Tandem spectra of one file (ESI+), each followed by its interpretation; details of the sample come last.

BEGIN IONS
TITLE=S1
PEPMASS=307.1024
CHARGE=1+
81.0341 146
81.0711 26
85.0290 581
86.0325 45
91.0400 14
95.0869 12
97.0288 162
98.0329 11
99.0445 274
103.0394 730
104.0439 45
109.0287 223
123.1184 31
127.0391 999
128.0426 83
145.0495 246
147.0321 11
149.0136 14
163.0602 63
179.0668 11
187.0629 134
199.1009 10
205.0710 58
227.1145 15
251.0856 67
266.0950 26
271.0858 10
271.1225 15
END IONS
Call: Ion formula C12H19O9+; adduct and structure open. tR 3.6 min.
Peak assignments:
  81.0341 C5H5O+
  85.0290 C4H5O2+
  97.0288 C5H5O2+
  99.0445 C5H7O2+
  103.0394 C4H7O3+
  109.0287 C6H5O2+
  127.0391 C6H7O3+
  145.0495 C6H9O4+
  163.0602 C6H11O5+
  205.0710 C8H13O6+

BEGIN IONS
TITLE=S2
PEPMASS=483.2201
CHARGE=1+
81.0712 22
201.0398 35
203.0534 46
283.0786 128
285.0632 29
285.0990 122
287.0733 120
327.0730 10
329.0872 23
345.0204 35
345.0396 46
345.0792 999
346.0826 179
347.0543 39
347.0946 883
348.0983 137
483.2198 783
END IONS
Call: C22H36NaO10+; most likely C22H36O10 as [M+Na]+. No structure assigned. tR 3.7 min.
Candidates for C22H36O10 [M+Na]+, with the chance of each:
  30% C=CC(C)(CCC=C(C)C)OC1OC(COC(=O)CC(C)(O)CC(=O)O)C(O)C(O)C1O
  70% something else
Peak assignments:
  203.0534 C6H12NaO6+
  283.0786 C11H16NaO7+
  345.0792 C12H18NaO10+
  347.0946 C12H20NaO10+
  483.2198 C22H36NaO10+ precursor

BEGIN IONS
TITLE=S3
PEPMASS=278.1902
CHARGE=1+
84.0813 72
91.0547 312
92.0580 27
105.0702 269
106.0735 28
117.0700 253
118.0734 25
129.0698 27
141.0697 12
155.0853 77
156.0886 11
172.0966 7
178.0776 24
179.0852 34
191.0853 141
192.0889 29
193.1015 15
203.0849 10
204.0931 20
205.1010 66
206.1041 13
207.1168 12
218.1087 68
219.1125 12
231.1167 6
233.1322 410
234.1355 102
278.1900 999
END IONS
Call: Ion formula C20H24N+; adduct and structure open. tR 3.8 min.
Peak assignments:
  84.0813 C5H10N+
  91.0547 C7H7+
  105.0702 C8H9+
  117.0700 C9H9+
  129.0698 C10H9+
  155.0853 C12H11+
  179.0852 C14H11+ (C6H13N lost)
  191.0853 C15H11+ (C5H13N lost)
  205.1010 C16H13+ (C4H11N lost)
  218.1087 C17H14+•
  233.1322 C18H17+ (C2H7N lost)
  278.1900 C20H24N+ precursor

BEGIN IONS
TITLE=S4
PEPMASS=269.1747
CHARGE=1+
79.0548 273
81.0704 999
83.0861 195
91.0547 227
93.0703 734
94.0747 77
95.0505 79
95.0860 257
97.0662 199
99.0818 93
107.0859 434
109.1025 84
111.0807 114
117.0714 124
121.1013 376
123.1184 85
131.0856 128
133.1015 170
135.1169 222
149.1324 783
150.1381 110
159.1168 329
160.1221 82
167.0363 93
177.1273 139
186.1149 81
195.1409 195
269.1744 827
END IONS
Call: Ion formula C15H25O4+; adduct and structure open. tR 3.2 min.
Peak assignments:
  79.0548 C6H7+
  81.0704 C6H9+
  83.0861 C6H11+
  91.0547 C7H7+
  93.0703 C7H9+
  95.0860 C7H11+
  107.0859 C8H11+
  111.0807 C7H11O+
  121.1013 C9H13+
  131.0856 C10H11+
  133.1015 C10H13+
  135.1169 C10H15+
  149.1324 C11H17+
  159.1168 C12H15+
  177.1273 C12H17O+ (C3H8O3 lost)
  269.1744 C15H25O4+ precursor

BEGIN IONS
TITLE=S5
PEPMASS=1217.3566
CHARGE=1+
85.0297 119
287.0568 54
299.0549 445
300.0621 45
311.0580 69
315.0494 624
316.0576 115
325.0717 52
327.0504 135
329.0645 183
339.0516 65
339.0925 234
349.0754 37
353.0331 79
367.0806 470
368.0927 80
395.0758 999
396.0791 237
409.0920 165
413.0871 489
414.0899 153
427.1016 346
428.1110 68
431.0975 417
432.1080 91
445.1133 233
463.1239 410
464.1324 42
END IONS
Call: Ion formula C56H65O30+; adduct and structure open. tR 3.1 min.
Peak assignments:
  287.0568 C15H11O6+
  299.0549 C16H11O6+
  316.0576 C16H12O7+•
  325.0717 C18H13O6+
  327.0504 C17H11O7+
  339.0516 C18H11O7+
  339.0925 C12H19O11+
  395.0758 C21H15O8+
  409.0920 C22H17O8+
  413.0871 C21H17O9+
  431.0975 C21H19O10+
  445.1133 C22H21O10+
  463.1239 C22H23O11+

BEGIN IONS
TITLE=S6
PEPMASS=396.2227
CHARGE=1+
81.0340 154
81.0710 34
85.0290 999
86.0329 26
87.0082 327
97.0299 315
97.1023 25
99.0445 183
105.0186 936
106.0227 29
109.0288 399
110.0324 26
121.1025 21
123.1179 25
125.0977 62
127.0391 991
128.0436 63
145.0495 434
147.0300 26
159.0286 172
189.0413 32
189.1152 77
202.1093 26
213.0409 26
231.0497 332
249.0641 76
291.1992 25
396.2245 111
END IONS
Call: C17H34NO9+; most likely C17H30O9 as [M+NH4]+. No structure assigned. tR 3.7 min.
Candidates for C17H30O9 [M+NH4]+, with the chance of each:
  17% CCCCCCCCOC1OC(COC(=O)CC(=O)O)C(O)C(O)C1O (in silico)
  83% something else
Peak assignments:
  81.0340 C5H5O+
  85.0290 C4H5O2+
  87.0082 C3H3O3+
  99.0445 C5H7O2+
  105.0186 C3H5O4+
  109.0288 C6H5O2+
  127.0391 C6H7O3+
  145.0495 C6H9O4+
  159.0286 C6H7O5+
  396.2245 C17H34NO9+ precursor

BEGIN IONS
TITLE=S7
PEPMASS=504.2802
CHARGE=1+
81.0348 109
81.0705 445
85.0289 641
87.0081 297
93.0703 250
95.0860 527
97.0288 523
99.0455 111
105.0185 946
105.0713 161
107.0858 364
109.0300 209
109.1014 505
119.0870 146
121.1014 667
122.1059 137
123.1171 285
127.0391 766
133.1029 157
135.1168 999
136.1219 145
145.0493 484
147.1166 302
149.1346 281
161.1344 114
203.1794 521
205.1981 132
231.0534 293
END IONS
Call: Ion formula C24H42NO10+; adduct and structure open. tR 3.8 min.
Peak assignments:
  81.0705 C6H9+
  85.0289 C4H5O2+
  87.0081 C3H3O3+
  93.0703 C7H9+
  95.0860 C7H11+
  97.0288 C5H5O2+
  105.0185 C3H5O4+
  107.0858 C8H11+
  109.1014 C8H13+
  121.1014 C9H13+
  123.1171 C9H15+
  127.0391 C6H7O3+
  135.1168 C10H15+
  145.0493 C6H9O4+
  147.1166 C11H15+
  203.1794 C15H23+
  231.0534 C12H9NO4+•

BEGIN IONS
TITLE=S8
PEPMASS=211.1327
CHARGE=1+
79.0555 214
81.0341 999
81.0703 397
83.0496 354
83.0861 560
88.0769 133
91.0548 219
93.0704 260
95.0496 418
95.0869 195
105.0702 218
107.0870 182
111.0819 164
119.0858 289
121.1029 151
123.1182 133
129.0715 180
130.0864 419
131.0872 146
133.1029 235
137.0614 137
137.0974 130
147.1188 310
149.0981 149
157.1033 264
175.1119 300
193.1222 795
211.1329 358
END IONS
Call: Ion formula C12H19O3+; adduct and structure open. tR 3.8 min.
Peak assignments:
  81.0341 C5H5O+
  81.0703 C6H9+
  83.0496 C5H7O+
  83.0861 C6H11+
  91.0548 C7H7+
  93.0704 C7H9+
  95.0496 C6H7O+
  105.0702 C8H9+
  119.0858 C9H11+ (C3H8O3 lost)
  137.0974 C9H13O+ (C3H6O2 lost)
  175.1119 C12H15O+ (2 H2O lost)
  193.1222 C12H17O2+ (H2O lost)
  211.1329 C12H19O3+ precursor

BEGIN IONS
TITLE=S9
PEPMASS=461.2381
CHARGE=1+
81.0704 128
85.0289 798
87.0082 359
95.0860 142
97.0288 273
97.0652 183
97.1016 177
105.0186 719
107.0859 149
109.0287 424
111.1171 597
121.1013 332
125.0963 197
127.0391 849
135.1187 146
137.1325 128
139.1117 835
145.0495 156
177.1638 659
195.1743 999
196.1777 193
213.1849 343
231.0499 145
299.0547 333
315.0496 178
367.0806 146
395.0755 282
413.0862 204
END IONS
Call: C22H37O10+; most likely C22H36O10 as [M+H]+. No structure assigned. tR 3.1 min.
Candidates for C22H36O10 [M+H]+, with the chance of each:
  10% CC(CCC1C(C)CC(=O)CC1(C)C)OC1OC(COC(=O)CC(=O)O)C(O)C(O)C1O (in silico)
  90% something else
Peak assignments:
  81.0704 C6H9+
  85.0289 C4H5O2+
  87.0082 C3H3O3+
  95.0860 C7H11+
  97.0288 C5H5O2+
  97.0652 C6H9O+
  97.1016 C7H13+
  105.0186 C3H5O4+
  107.0859 C8H11+
  109.0287 C6H5O2+
  111.1171 C8H15+
  121.1013 C9H13+
  125.0963 C8H13O+
  127.0391 C6H7O3+
  137.1325 C10H17+
  139.1117 C9H15O+
  145.0495 C6H9O4+
  177.1638 C13H21+
  195.1743 C13H23O+
  213.1849 C13H25O2+
  231.0499 C9H11O7+

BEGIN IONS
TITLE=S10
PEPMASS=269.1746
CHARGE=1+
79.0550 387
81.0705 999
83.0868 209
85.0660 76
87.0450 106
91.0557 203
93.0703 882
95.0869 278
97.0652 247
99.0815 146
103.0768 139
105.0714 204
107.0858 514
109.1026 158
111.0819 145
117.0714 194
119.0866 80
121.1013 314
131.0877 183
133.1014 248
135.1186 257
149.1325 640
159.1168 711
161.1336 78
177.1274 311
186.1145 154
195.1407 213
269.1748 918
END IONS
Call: Ion formula C15H25O4+; adduct and structure open. tR 3.9 min.
Peak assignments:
  79.0550 C6H7+
  81.0705 C6H9+
  87.0450 C4H7O2+
  93.0703 C7H9+
  97.0652 C6H9O+
  99.0815 C6H11O+
  107.0858 C8H11+
  119.0866 C9H11+
  121.1013 C9H13+
  133.1014 C10H13+
  149.1325 C11H17+
  159.1168 C12H15+
  161.1336 C12H17+
  177.1274 C12H17O+ (C3H8O3 lost)
  269.1748 C15H25O4+ precursor

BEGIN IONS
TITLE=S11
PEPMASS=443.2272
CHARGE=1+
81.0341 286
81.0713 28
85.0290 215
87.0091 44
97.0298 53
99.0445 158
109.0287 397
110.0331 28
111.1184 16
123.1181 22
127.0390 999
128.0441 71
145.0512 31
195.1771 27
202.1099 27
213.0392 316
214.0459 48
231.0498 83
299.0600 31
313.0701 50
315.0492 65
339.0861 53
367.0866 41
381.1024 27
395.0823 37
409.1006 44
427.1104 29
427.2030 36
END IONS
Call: Ion formula C22H35O9+; adduct and structure open. tR 3.1 min.
Peak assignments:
  81.0341 C5H5O+
  85.0290 C4H5O2+
  99.0445 C5H7O2+
  109.0287 C6H5O2+
  127.0390 C6H7O3+
  213.0392 C9H9O6+
  231.0498 C9H11O7+

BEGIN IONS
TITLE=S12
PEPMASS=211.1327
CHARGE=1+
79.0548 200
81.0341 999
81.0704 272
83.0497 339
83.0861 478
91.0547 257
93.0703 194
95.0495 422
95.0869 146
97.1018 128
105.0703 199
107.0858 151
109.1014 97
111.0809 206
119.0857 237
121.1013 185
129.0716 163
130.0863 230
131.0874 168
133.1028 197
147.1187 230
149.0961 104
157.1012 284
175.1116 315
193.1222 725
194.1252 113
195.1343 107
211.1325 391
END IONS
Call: Ion formula C12H19O3+; adduct and structure open. tR 3.0 min.
Peak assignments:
  79.0548 C6H7+
  81.0341 C5H5O+
  81.0704 C6H9+
  83.0497 C5H7O+
  83.0861 C6H11+
  91.0547 C7H7+
  93.0703 C7H9+
  95.0495 C6H7O+
  97.1018 C7H13+
  105.0703 C8H9+
  107.0858 C8H11+
  109.1014 C8H13+
  111.0809 C7H11O+
  119.0857 C9H11+ (C3H8O3 lost)
  121.1013 C9H13+ (C3H6O3 lost)
  149.0961 C10H13O+ (C2H6O2 lost)
  157.1012 C12H13+ (3 H2O lost)
  175.1116 C12H15O+ (2 H2O lost)
  193.1222 C12H17O2+ (H2O lost)
  211.1325 C12H19O3+ precursor

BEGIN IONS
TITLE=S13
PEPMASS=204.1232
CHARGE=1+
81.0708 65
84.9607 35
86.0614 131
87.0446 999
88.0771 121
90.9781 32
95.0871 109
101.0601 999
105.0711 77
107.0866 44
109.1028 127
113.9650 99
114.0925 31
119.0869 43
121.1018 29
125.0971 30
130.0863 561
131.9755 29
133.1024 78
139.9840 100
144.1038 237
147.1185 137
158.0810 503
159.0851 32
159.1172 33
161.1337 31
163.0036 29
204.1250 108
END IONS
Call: Ion formula C9H18NO4+; adduct and structure open. tR 3.6 min.
Peak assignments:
  81.0708 C6H9+
  87.0446 C4H7O2+
  101.0601 C5H9O2+
  105.0711 C8H9+ (CH9NO4 lost)
  107.0866 C8H11+ (CH7NO4 lost)
  130.0863 C6H12NO2+ (C3H6O2 lost)
  158.0810 C7H12NO3+ (C2H6O lost)
  204.1250 C9H18NO4+ precursor

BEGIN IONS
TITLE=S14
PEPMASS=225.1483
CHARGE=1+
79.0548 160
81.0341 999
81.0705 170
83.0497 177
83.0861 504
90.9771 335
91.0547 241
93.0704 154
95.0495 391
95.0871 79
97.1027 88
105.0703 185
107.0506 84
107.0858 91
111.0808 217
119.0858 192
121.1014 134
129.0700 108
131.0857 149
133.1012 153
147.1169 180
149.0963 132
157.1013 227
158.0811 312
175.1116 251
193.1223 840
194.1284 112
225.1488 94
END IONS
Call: C13H21O3+; most likely C13H20O3 as [M+H]+. No structure assigned. tR 3.8 min.
Candidates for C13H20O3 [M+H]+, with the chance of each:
  35% methyl 8-(furan-2-yl)octanoate, COC(=O)CCCCCCCc1ccco1
  65% something else
Peak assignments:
  79.0548 C6H7+
  81.0341 C5H5O+
  81.0705 C6H9+
  83.0497 C5H7O+
  83.0861 C6H11+
  91.0547 C7H7+
  93.0704 C7H9+
  95.0495 C6H7O+
  105.0703 C8H9+
  107.0858 C8H11+
  111.0808 C7H11O+
  119.0858 C9H11+
  121.1014 C9H13+
  129.0700 C10H9+ (C3H12O3 lost)
  131.0857 C10H11+ (C3H10O3 lost)
  133.1012 C10H13+ (C3H8O3 lost)
  147.1169 C11H15+ (C2H6O3 lost)
  149.0963 C10H13O+ (C3H8O2 lost)
  157.1013 C12H13+ (CH8O3 lost)
  175.1116 C12H15O+ (CH6O2 lost)
  193.1223 C12H17O2+ (CH4O lost)
  225.1488 C13H21O3+ precursor

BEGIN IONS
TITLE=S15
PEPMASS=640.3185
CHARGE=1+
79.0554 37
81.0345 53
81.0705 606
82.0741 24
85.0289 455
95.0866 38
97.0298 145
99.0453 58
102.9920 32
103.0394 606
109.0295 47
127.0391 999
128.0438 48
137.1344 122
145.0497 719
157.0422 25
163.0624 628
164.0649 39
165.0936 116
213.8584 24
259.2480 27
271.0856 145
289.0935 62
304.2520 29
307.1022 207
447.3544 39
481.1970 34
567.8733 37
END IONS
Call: Ion formula C28H50NO15+; adduct and structure open. tR 3.5 min.
Peak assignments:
  81.0345 C5H5O+
  81.0705 C6H9+
  85.0289 C4H5O2+
  99.0453 C5H7O2+
  103.0394 C4H7O3+
  109.0295 C6H5O2+
  127.0391 C6H7O3+
  145.0497 C6H9O4+
  163.0624 C9H9NO2+•
  271.0856 C15H13NO4+•
  289.0935 C12H17O8+
  307.1022 C12H19O9+

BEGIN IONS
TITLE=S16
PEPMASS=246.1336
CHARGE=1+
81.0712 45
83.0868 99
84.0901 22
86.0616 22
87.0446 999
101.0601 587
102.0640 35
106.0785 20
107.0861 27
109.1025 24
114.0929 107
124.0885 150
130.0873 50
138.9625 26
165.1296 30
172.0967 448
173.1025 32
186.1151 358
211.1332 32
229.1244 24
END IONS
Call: C11H20NO5+; most likely C11H19NO5 as [M+H]+. No structure assigned. Likely class: Carboxylic acids and derivatives. tR 3.6 min.
Candidates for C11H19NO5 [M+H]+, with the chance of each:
  14% CCC(=O)OCCN(CCOC(C)=O)C(C)=O (in silico)
  5% CCC(=O)N(CCOC(C)=O)CCOC(C)=O (in silico)
  81% something else
Peak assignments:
  87.0446 C4H7O2+
  101.0601 C5H9O2+
  130.0873 C6H12NO2+
  172.0967 C8H14NO3+ (C3H6O2 lost)

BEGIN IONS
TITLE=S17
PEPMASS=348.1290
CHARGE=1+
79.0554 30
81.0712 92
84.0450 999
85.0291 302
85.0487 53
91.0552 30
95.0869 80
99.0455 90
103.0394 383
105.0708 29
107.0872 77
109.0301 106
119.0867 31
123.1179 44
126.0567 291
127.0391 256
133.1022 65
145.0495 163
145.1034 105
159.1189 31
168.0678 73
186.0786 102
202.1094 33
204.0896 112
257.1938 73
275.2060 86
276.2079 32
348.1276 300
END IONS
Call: Ion formula C14H22NO9+; adduct and structure open. This ion alone may not settle the call. tR 3.7 min.
Peak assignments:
  84.0450 C4H6NO+
  85.0291 C4H5O2+
  103.0394 C4H7O3+
  123.1179 C9H15+
  127.0391 C6H7O3+
  133.1022 C10H13+
  145.0495 C6H9O4+
  348.1276 C14H22NO9+ precursor

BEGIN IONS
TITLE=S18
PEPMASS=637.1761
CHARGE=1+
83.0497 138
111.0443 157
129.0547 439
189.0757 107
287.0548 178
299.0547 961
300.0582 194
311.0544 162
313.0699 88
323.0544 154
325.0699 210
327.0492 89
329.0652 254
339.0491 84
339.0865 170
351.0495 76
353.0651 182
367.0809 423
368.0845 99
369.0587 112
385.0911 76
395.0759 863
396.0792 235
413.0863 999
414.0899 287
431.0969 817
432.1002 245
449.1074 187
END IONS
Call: C29H33O16+; most likely C29H32O16 as [M+H]+. No structure assigned. tR 3.1 min.
Peak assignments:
  83.0497 C5H7O+
  111.0443 C6H7O2+
  129.0547 C6H9O3+
  189.0757 C8H13O5+
  287.0548 C15H11O6+
  299.0547 C16H11O6+
  339.0865 C19H15O6+
  367.0809 C20H15O7+
  395.0759 C21H15O8+
  413.0863 C21H17O9+
  431.0969 C21H19O10+
  449.1074 C21H21O11+

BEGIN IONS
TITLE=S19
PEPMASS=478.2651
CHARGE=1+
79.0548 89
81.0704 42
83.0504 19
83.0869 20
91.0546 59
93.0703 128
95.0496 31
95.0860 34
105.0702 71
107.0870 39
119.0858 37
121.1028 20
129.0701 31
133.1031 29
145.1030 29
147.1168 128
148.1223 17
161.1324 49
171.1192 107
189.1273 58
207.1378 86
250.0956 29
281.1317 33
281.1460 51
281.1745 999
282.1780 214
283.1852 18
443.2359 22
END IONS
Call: C22H40NO10+; most likely C22H36O10 as [M+NH4]+. No structure assigned. tR 3.4 min.
Peak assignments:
  79.0548 C6H7+
  81.0704 C6H9+
  91.0546 C7H7+
  93.0703 C7H9+
  105.0702 C8H9+
  147.1168 C11H15+
  161.1324 C12H17+
  189.1273 C13H17O+
  207.1378 C13H19O2+
  281.1745 C16H25O4+

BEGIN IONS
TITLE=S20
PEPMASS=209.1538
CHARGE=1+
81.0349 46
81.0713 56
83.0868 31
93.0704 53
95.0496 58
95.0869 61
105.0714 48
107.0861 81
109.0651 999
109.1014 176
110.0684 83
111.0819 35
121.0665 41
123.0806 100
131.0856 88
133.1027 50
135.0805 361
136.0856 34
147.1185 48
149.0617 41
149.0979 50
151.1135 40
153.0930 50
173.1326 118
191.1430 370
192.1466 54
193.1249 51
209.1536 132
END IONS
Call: Ion formula C13H21O2+; adduct and structure open. tR 3.3 min.
Peak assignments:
  93.0704 C7H9+
  95.0496 C6H7O+
  107.0861 C8H11+
  109.0651 C7H9O+
  109.1014 C8H13+
  123.0806 C8H11O+ (C5H10O lost)
  131.0856 C10H11+ (C3H10O2 lost)
  135.0805 C9H11O+ (C4H10O lost)
  173.1326 C13H17+ (2 H2O lost)
  191.1430 C13H19O+ (H2O lost)
  209.1536 C13H21O2+ precursor

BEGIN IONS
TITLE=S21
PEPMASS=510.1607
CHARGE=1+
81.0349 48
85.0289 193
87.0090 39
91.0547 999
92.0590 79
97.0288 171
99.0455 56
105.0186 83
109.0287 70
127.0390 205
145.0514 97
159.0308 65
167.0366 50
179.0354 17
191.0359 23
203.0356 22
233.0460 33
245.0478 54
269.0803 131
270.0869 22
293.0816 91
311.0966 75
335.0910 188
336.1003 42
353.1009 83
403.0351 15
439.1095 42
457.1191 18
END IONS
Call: C23H28NO12+; most likely C23H24O12 as [M+NH4]+. No structure assigned. tR 3.2 min.
Peak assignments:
  85.0289 C4H5O2+
  91.0547 C7H7+
  97.0288 C5H5O2+
  105.0186 C3H5O4+
  109.0287 C6H5O2+
  127.0390 C6H7O3+

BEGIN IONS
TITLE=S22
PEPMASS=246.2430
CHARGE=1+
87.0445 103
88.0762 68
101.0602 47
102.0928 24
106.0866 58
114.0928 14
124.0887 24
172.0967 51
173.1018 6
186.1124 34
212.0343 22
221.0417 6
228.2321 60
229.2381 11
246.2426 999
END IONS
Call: Ion formula C14H32NO2+; adduct and structure open. Likely class: Fatty Acyls. tR 3.7 min.
Peak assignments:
  87.0445 C4H7O2+
  101.0602 C5H9O2+
  228.2321 C14H30NO+ (H2O lost)
  246.2426 C14H32NO2+ precursor

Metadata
Species: Zea mays
MS platform: Q-Exactive
Health: healthy
Method: Q-Exactive LC-MS/MS
Study: 3D-Maize I
